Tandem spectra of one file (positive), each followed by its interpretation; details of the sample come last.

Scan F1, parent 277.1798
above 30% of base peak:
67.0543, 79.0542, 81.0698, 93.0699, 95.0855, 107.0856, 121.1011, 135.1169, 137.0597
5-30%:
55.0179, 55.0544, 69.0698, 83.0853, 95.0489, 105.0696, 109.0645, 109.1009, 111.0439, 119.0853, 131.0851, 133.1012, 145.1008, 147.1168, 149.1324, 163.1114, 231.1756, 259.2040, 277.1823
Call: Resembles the [M+H]+ spectrum of 4,4a-Dimethyl-6-prop-1-en-2-yl-1,3,4,5,6,7-hexahydronaphthalen-2-one (C=C(C)C1CC=C2CC(=O)CC(C)C2(C)C1, m/z 219.1743); the precursor differs by +C2H2O2. So [M+H]+ of C17H24O3. Treat the relationship as a lead only. RT 365 s.
Fragment ions: m/z 277.1823 precursor | m/z 163.1114 C11H15O+ | m/z 149.1324 C11H17+ | m/z 145.1008 C11H13+ | m/z 137.0597 C8H9O2+ | m/z 135.1169 C10H15+ | m/z 133.1012 C10H13+ | m/z 131.0851 C10H11+ | m/z 121.1011 C9H13+ | m/z 119.0853 C9H11+ | m/z 111.0439 C6H7O2+ | m/z 109.1009 C8H13+ | m/z 109.0645 C7H9O+ | m/z 107.0856 C8H11+ | m/z 105.0696 C8H9+ | m/z 95.0855 C7H11+ | m/z 95.0489 C6H7O+ | m/z 93.0699 C7H9+ | m/z 83.0853 C6H11+ | m/z 81.0698 C6H9+ | m/z 79.0542 C6H7+ | m/z 69.0698 C5H9+ | m/z 67.0543 C5H7+ | m/z 55.0544 C4H7+ | m/z 55.0179 C3H3O+

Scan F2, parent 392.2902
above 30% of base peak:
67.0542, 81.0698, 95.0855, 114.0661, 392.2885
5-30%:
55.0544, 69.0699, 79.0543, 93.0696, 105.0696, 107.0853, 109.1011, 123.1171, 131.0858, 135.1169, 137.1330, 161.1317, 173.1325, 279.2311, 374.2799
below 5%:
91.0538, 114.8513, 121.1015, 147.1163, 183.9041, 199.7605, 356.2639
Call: Best ion formula, uncertain: C22H38N3O3+. RT 357 s.
Fragment ions: m/z 392.2885 precursor | m/z 374.2799 C22H36N3O2+ | m/z 279.2311 C18H31O2+ | m/z 173.1325 C13H17+ | m/z 161.1317 C12H17+ | m/z 147.1163 C11H15+ | m/z 137.1330 C10H17+ | m/z 135.1169 C10H15+ | m/z 131.0858 C10H11+ | m/z 123.1171 C9H15+ | m/z 121.1015 C9H13+ | m/z 114.0661 C4H8N3O+ | m/z 109.1011 C8H13+ | m/z 107.0853 C8H11+ | m/z 105.0696 C8H9+ | m/z 95.0855 C7H11+ | m/z 93.0696 C7H9+ | m/z 91.0538 C7H7+ | m/z 81.0698 C6H9+ | m/z 79.0543 C6H7+ | m/z 69.0699 C5H9+ | m/z 67.0542 C5H7+ | m/z 55.0544 C4H7+

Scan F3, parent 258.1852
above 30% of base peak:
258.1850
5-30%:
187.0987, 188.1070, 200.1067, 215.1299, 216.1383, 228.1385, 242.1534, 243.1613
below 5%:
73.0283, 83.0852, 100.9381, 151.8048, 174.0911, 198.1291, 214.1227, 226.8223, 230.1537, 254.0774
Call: The ion is C17H24NO+. RT 472 s.
Fragment ions: m/z 258.1850 precursor | m/z 243.1613 C16H21NO+• | m/z 242.1534 C16H20NO+ | m/z 230.1537 C15H20NO+ | m/z 228.1385 C15H18NO+ | m/z 216.1383 C14H18NO+ | m/z 215.1299 C14H17NO+• | m/z 214.1227 C14H16NO+ | m/z 200.1067 C13H14NO+ | m/z 188.1070 C12H14NO+ | m/z 187.0987 C12H13NO+• | m/z 174.0911 C11H12NO+ | m/z 83.0852 C6H11+

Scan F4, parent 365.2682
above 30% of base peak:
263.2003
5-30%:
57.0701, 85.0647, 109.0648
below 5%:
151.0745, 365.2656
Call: The ion is C22H37O4+. RT 497 s.
Fragment ions: m/z 365.2656 precursor | m/z 263.2003 C17H27O2+ | m/z 151.0745 C9H11O2+ | m/z 109.0648 C7H9O+ | m/z 85.0647 C5H9O+ | m/z 57.0701 C4H9+

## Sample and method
Organism or sample type: Mus musculus
MS platform: Q Exactive
Genotype: heterozygous Baat knockout
Extract: 70% methanol
Material: feces
Project: BAAT knockout mouse metabolome
Accession: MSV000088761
